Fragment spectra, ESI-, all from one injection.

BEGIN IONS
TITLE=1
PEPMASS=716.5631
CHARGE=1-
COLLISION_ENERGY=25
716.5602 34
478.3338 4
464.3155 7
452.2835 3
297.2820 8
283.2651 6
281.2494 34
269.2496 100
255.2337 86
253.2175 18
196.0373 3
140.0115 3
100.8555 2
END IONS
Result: Ion C40H79NO7P-, likely [M-H]- of C40H80NO7P; structure open. Estimated probability 0.97. Eluted at 12.9 min.
Peak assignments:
716.5602 precursor
464.3155 C23H47NO6P-
283.2651 C18H35O2-
281.2494 C18H33O2-
269.2496 C17H33O2-
255.2337 C16H31O2-
253.2175 C16H29O2-

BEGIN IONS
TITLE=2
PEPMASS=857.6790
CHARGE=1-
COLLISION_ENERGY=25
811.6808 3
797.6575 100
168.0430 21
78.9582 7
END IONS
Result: Lipid: SM 42:2;O2 (C47H93N2O6P, [M+HCOO]-). Eluted at 13.1 min.
Peak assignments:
797.6575 C46H90N2O6P-
168.0430 C4H11NO4P-

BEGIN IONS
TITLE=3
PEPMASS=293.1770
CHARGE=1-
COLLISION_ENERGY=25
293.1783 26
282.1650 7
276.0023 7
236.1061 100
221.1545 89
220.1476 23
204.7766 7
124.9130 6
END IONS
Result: Ion C17H25O4-, likely [M-H]- of C17H26O4; structure open. Estimated probability 0.98. Eluted at 12.9 min.
Candidates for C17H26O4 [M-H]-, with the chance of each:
CC(C)(C)C1=CC(O)(CCC(=O)O)C=C(C(C)(C)C)C1=O (0.18)
CCOC(=O)C1=CC(O)(C(C)(C)C)C(=O)C(C(C)(C)C)=C1 (0.04)
(3,5-ditert-butyl-4-hydroxyphenyl) 3-hydroxypropanoate, CC(C)(C)c1cc(OC(=O)CCO)cc(C(C)(C)C)c1O (0.04)
not listed (0.74)
Peak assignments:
293.1783 precursor
236.1061 C13H16O4-•
221.1545 C14H21O2-
220.1476 C14H20O2-•

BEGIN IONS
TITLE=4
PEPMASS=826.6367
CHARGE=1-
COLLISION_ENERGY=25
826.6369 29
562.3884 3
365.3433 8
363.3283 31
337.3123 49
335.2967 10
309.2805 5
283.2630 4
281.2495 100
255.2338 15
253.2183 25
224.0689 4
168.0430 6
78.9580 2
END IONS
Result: Composition C47H89NO8P-; not identified further. Estimated probability 1.00. Eluted at 12.9 min.
Peak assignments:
826.6369 precursor
365.3433 C24H45O2-
363.3283 C24H43O2-
337.3123 C22H41O2-
335.2967 C22H39O2-
309.2805 C20H37O2-
281.2495 C18H33O2-
255.2338 C16H31O2-
253.2183 C16H29O2-
168.0430 C4H11NO4P-

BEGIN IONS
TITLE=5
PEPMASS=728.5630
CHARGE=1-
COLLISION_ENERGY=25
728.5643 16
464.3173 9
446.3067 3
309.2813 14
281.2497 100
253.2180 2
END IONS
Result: Ion C41H79NO7P-, likely [M-H]- of C41H80NO7P; structure open. Likely class: Glycerophospholipids. Estimated probability 0.99. Eluted at 13.0 min.
Peak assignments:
728.5643 precursor
464.3173 C23H47NO6P-
309.2813 C20H37O2-
281.2497 C18H33O2-

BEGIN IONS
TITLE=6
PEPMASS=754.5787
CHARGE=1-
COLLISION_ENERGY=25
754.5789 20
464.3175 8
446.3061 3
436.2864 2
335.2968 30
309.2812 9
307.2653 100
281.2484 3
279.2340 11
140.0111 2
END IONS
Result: Composition C43H81NO7P-; not identified further. Likely class: Glycerophospholipids. Estimated probability 0.98. Eluted at 13.0 min.
Peak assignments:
754.5789 precursor
335.2968 C22H39O2-
309.2812 C20H37O2-
307.2653 C20H35O2-
279.2340 C18H31O2-

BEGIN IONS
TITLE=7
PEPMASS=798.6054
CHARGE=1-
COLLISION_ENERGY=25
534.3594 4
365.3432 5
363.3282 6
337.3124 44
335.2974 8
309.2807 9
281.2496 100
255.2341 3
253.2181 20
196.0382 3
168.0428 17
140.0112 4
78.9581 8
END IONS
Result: Level 3: PE 18:1_22:1 | C45H86NO8P | [M-H]-. Eluted at 13.1 min.
Peak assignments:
365.3432 C24H45O2-
363.3282 C24H43O2-
337.3124 C22H41O2-
335.2974 C22H39O2-
309.2807 C20H37O2-
281.2496 C18H33O2-
253.2181 C16H29O2-
168.0428 C4H11NO4P-

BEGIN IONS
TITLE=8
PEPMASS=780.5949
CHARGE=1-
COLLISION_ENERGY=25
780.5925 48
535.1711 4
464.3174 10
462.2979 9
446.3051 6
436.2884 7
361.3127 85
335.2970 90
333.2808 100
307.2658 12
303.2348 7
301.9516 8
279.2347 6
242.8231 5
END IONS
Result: Ion C45H83NO7P-, likely [M-H]- of C45H84NO7P; structure open. Estimated probability 0.96. Eluted at 12.9 min.
Peak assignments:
780.5925 precursor
464.3174 C23H47NO6P-
446.3051 C23H45NO5P-
361.3127 C24H41O2-
335.2970 C22H39O2-
333.2808 C22H37O2-
307.2658 C20H35O2-
303.2348 C20H31O2-
279.2347 C18H31O2-

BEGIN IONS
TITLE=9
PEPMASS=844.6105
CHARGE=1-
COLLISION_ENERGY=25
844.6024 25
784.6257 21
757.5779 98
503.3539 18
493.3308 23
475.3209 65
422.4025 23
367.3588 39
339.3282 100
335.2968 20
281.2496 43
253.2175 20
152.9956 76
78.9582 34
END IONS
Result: Fragments are those of a phosphatidylserine. Mass fits PS 40:1, C46H88NO10P, as [M-H]-. Eluted at 13.0 min.
Peak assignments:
844.6024 precursor
757.5779 C43H82O8P-
493.3308 C25H50O7P-
475.3209 C25H48O6P-
422.4025 C27H52NO2-
367.3588 C24H47O2-
339.3282 C22H43O2-
335.2968 C22H39O2-
281.2496 C18H33O2-
253.2175 C16H29O2-
152.9956 C3H6O5P-

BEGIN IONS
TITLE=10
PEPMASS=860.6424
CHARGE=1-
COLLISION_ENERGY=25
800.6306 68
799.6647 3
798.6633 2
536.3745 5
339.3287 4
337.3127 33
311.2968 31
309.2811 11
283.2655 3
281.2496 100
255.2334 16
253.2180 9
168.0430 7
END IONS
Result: Ion C47H91NO10P-, likely [M+HCOO]- of C46H90NO8P; structure open. Estimated probability 0.91. Eluted at 12.9 min.
Peak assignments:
536.3745 C27H55NO7P-
337.3127 C22H41O2-
311.2968 C20H39O2-
309.2811 C20H37O2-
281.2496 C18H33O2-
255.2334 C16H31O2-
253.2180 C16H29O2-
168.0430 C4H11NO4P-

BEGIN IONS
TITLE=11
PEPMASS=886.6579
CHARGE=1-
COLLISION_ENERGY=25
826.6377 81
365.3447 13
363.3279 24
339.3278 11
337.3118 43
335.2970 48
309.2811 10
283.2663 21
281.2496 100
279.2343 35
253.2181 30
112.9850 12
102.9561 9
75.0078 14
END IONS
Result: PC 40:2, C48H92NO8P, [M+HCOO]-; phosphatidylcholine by its class-specific fragments. Eluted at 13.1 min.
Peak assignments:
826.6377 C47H89NO8P-
365.3447 C24H45O2-
363.3279 C24H43O2-
339.3278 C22H43O2-
337.3118 C22H41O2-
335.2970 C22H39O2-
309.2811 C20H37O2-
281.2496 C18H33O2-
279.2343 C18H31O2-
253.2181 C16H29O2-

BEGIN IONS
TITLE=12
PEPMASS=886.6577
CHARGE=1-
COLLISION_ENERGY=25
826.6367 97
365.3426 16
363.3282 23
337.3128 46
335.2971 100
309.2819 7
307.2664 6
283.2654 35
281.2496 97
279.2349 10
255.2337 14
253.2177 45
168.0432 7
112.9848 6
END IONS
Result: phosphatidylcholine; PC 40:2; C48H92NO8P; [M+HCOO]-. Eluted at 13.0 min.
Peak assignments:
826.6367 C47H89NO8P-
365.3426 C24H45O2-
363.3282 C24H43O2-
337.3128 C22H41O2-
335.2971 C22H39O2-
283.2654 C18H35O2-
281.2496 C18H33O2-
255.2337 C16H31O2-
253.2177 C16H29O2-
168.0432 C4H11NO4P-

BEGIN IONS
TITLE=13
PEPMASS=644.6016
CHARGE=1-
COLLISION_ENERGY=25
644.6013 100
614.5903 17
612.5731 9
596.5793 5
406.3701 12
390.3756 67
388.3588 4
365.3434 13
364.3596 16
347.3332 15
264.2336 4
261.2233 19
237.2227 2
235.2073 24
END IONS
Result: Composition C42H78NO3-; not identified further. Estimated probability 1.00. Eluted at 13.1 min.
Peak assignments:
644.6013 precursor
614.5903 C41H76NO2-
612.5731 C41H74NO2-
596.5793 C41H74NO-
406.3701 C26H48NO2-
390.3756 C26H48NO-
388.3588 C26H46NO-
365.3434 C24H45O2-
364.3596 C24H46NO-
347.3332 C24H43O-
264.2336 C17H30NO-
261.2233 C18H29O-
235.2073 C16H27O-

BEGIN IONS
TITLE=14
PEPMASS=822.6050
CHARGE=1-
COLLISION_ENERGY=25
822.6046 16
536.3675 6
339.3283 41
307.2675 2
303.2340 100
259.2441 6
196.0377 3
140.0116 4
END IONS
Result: Fragments are those of a phosphatidylethanolamine. Mass fits PE 20:4_22:0, C47H86NO8P, as [M-H]-. Eluted at 13.1 min.
Peak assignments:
822.6046 precursor
339.3283 C22H43O2-
303.2340 C20H31O2-
259.2441 C19H31-

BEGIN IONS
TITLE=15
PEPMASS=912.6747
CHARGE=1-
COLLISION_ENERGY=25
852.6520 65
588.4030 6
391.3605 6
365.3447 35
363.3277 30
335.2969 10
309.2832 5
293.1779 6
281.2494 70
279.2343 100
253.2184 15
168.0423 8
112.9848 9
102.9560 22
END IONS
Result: Fragments are those of a phosphatidylcholine. Mass fits PC 42:3, C50H94NO8P, as [M+HCOO]-. Eluted at 13.0 min.
Peak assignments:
852.6520 C49H91NO8P-
391.3605 C26H47O2-
365.3447 C24H45O2-
363.3277 C24H43O2-
335.2969 C22H39O2-
281.2494 C18H33O2-
279.2343 C18H31O2-
253.2184 C16H29O2-

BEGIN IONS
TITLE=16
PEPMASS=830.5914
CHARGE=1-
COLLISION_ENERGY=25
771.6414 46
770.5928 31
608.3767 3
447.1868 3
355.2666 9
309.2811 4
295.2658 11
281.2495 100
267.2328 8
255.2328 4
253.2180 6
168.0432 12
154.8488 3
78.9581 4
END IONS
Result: Composition C45H85NO10P-; not identified further. Likely class: Glycerophospholipids. Estimated probability 0.92. Eluted at 12.9 min.
Peak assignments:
309.2811 C20H37O2-
295.2658 C19H35O2-
281.2495 C18H33O2-
267.2328 C17H31O2-
255.2328 C16H31O2-
253.2180 C16H29O2-
168.0432 C4H11NO4P-

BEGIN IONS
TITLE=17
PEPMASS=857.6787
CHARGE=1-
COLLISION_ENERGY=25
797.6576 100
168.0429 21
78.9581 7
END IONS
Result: Lipid SM 42:2;O2 (C47H93N2O6P, [M+HCOO]-); chains and positions are not fixed. Estimated probability 1.00. Eluted at 12.9 min.
Peak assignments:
797.6576 C46H90N2O6P-
168.0429 C4H11NO4P-

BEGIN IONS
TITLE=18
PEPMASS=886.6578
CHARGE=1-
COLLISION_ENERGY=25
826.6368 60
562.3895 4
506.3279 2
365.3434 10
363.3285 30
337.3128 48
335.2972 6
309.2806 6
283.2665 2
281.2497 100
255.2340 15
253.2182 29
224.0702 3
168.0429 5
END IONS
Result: Level 3: PC 18:1_22:1 | C48H92NO8P | [M+HCOO]-. Eluted at 12.9 min.
Peak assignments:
826.6368 C47H89NO8P-
562.3895 C29H57NO7P-
365.3434 C24H45O2-
363.3285 C24H43O2-
337.3128 C22H41O2-
335.2972 C22H39O2-
309.2806 C20H37O2-
281.2497 C18H33O2-
255.2340 C16H31O2-
253.2182 C16H29O2-
168.0429 C4H11NO4P-

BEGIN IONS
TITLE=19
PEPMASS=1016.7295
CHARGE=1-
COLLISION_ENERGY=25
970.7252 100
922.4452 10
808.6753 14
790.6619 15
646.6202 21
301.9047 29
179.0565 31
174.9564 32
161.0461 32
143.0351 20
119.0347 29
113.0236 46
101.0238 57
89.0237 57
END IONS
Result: Composition C55H102NO15-; not identified further. Estimated probability 0.98. Eluted at 13.0 min.
Peak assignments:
970.7252 C54H100NO13-
179.0565 C6H11O6-
161.0461 C6H9O5-
143.0351 C6H7O4-
119.0347 C4H7O4-
101.0238 C4H5O3-

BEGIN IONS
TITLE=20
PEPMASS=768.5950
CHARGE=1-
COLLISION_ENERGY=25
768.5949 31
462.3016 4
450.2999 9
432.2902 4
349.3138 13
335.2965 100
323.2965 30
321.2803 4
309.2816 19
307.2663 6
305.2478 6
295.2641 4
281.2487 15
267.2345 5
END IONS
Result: Ion C44H83NO7P-, likely [M-H]- of C44H84NO7P; structure open. Likely class: Glycerophospholipids. Estimated probability 0.97. Eluted at 13.1 min.
Peak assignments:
768.5949 precursor
462.3016 C23H45NO6P-
450.2999 C22H45NO6P-
335.2965 C22H39O2-
323.2965 C21H39O2-
321.2803 C21H37O2-
309.2816 C20H37O2-
281.2487 C18H33O2-
267.2345 C17H31O2-

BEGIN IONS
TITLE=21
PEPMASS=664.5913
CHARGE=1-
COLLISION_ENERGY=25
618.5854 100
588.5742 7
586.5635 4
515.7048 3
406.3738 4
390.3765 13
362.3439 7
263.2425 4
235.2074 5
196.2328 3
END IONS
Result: Composition C41H78NO5-; not identified further. Estimated probability 1.00. Eluted at 13.1 min.
Peak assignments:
618.5854 C40H76NO3-
588.5742 C39H74NO2-
362.3439 C24H44NO-
235.2074 C16H27O-

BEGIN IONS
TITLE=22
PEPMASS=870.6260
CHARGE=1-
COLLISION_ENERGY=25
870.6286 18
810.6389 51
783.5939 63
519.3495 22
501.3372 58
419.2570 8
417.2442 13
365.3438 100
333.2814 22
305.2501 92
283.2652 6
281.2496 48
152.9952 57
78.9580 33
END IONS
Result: Fragments are those of a phosphatidylserine. Mass fits PS 18:1_24:1, C48H90NO10P, as [M-H]-. Chain lengths come from the fragments; sn-positions and double-bond positions are open. Eluted at 12.9 min.
Peak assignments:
870.6286 precursor
783.5939 C45H84O8P-
519.3495 C30H50NO4P-•
501.3372 C27H50O6P-
419.2570 C21H40O6P-
417.2442 C28H33O3-
365.3438 C24H45O2-
333.2814 C22H37O2-
305.2501 C20H33O2-
283.2652 C18H35O2-
281.2496 C18H33O2-

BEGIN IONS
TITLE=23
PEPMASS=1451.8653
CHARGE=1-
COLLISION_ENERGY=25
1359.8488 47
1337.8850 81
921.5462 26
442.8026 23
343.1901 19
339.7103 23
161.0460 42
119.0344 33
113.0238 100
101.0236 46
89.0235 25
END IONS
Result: Composition C70H128N2NaO27-; not identified further. This ion alone may not settle the call. Estimated probability 0.91. Eluted at 13.1 min.
Peak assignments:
343.1901 C19H28NaO4-
161.0460 C6H9O5-
119.0344 C4H7O4-
113.0238 C5H5O3-

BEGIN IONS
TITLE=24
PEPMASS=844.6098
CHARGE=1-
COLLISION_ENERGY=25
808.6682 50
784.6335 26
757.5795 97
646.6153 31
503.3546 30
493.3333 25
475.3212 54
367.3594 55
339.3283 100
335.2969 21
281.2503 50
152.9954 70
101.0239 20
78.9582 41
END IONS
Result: Composition C46H87NO10P-; not identified further. Likely class: Glycerophospholipids. Estimated probability 0.99. Eluted at 13.1 min.
Peak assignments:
646.6153 C42H80NO3-
493.3333 C28H48NO4P-•
475.3212 C25H48O6P-
367.3594 C24H47O2-
339.3283 C22H43O2-
335.2969 C22H39O2-
281.2503 C18H33O2-
152.9954 C3H6O5P-
101.0239 C4H5O3-

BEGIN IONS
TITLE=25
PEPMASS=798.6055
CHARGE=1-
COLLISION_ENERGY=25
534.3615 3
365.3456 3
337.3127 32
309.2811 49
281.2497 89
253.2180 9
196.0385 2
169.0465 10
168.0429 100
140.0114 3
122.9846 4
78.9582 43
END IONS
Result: Fragments are those of a phosphatidylethanolamine. Mass fits PE 40:2, C45H86NO8P, as [M-H]-. Eluted at 13.0 min.
Peak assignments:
337.3127 C22H41O2-
309.2811 C20H37O2-
281.2497 C18H33O2-
253.2180 C16H29O2-
168.0429 C4H11NO4P-

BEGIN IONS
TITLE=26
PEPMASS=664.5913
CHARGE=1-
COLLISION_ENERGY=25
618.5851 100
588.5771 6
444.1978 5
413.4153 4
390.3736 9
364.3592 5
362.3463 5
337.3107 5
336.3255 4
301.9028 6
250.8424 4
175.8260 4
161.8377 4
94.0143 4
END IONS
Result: Composition C41H78NO5-; not identified further. Estimated probability 1.00. Eluted at 13.0 min.
Peak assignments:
618.5851 C40H76NO3-
413.4153 C30H53-
364.3592 C24H46NO-

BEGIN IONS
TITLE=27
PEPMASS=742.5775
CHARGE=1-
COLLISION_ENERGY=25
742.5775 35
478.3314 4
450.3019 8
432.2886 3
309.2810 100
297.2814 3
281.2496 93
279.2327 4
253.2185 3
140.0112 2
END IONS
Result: Ion C42H81NO7P-, likely [M-H]- of C42H82NO7P; structure open. Likely class: Glycerophospholipids. Estimated probability 0.98. Eluted at 12.9 min.
Peak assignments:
742.5775 precursor
478.3314 C24H49NO6P-
309.2810 C20H37O2-
281.2496 C18H33O2-

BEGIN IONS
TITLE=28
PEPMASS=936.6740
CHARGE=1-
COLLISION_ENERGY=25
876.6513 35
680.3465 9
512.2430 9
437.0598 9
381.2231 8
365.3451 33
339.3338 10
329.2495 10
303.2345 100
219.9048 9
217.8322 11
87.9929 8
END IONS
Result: Lipid: PC 20:4_24:1 (C52H94NO8P, [M+HCOO]-). Eluted at 12.9 min.
Peak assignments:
876.6513 C51H91NO8P-
512.2430 C25H39NO8P-
381.2231 C28H29O-
329.2495 C22H33O2-
303.2345 C20H31O2-

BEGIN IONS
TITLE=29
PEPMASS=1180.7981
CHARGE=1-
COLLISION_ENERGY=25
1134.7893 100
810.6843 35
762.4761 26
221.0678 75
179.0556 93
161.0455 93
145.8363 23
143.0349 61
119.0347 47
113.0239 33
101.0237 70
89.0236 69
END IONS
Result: Composition C61H114NO20-; not identified further. Likely class: Sphingolipids. Estimated probability 0.98. Eluted at 12.9 min.
Peak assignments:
1134.7893 C60H112NO18-
810.6843 C48H92NO8-
221.0678 C8H13O7-
161.0455 C6H9O5-
143.0349 C6H7O4-
119.0347 C4H7O4-
113.0239 C5H5O3-

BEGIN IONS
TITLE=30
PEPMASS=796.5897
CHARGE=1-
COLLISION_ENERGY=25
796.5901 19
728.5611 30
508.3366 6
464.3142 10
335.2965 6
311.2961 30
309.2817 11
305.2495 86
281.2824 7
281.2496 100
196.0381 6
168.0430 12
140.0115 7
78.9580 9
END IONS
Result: Level 3: PE 20:0_20:3 | C45H84NO8P | [M-H]-. Eluted at 12.9 min.
Peak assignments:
796.5901 precursor
728.5611 C41H79NO7P-
335.2965 C22H39O2-
311.2961 C20H39O2-
309.2817 C20H37O2-
305.2495 C20H33O2-
281.2496 C18H33O2-
196.0381 C5H11NO5P-
168.0430 C4H11NO4P-
140.0115 C2H7NO4P-

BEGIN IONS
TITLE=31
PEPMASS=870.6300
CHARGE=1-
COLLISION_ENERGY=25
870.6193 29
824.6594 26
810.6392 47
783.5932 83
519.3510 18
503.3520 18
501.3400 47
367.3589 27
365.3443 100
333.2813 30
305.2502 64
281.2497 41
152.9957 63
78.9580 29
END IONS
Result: Ion C48H89NO10P-, likely [M-H]- of C48H90NO10P; structure open. Likely class: Glycerophospholipids. Estimated probability 0.97. Eluted at 13.1 min.
Peak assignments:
870.6193 precursor
783.5932 C45H84O8P-
519.3510 C30H50NO4P-•
503.3520 C27H52O6P-
367.3589 C24H47O2-
365.3443 C24H45O2-
333.2813 C22H37O2-
305.2502 C20H33O2-
281.2497 C18H33O2-
152.9957 C3H6O5P-

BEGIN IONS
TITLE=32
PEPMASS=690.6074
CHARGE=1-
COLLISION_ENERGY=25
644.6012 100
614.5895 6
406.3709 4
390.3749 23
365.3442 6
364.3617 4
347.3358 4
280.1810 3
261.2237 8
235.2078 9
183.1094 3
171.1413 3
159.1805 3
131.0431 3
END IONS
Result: Composition C43H80NO5-; not identified further. Estimated probability 1.00. Eluted at 13.1 min.
Peak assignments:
644.6012 C42H78NO3-
614.5895 C41H76NO2-
390.3749 C26H48NO-
365.3442 C24H45O2-
261.2237 C18H29O-
235.2078 C16H27O-

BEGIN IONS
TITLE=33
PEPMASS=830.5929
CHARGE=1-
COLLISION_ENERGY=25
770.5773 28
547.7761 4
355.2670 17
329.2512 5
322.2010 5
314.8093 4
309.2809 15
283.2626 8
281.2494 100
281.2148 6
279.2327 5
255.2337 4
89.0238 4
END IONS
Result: phosphatidylcholine; PC 18:1_18:1; C44H84NO8P; [M+HCOO]-. Eluted at 13.0 min.
Peak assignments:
309.2809 C20H37O2-
281.2494 C18H33O2-
255.2337 C16H31O2-
89.0238 C3H5O3-

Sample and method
Source: Homo sapiens
Instrument: ABI Sciex 6600 TripleTOF
Material: Cultured cells
Strain: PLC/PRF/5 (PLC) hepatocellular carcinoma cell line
Genotype: wild type
Sample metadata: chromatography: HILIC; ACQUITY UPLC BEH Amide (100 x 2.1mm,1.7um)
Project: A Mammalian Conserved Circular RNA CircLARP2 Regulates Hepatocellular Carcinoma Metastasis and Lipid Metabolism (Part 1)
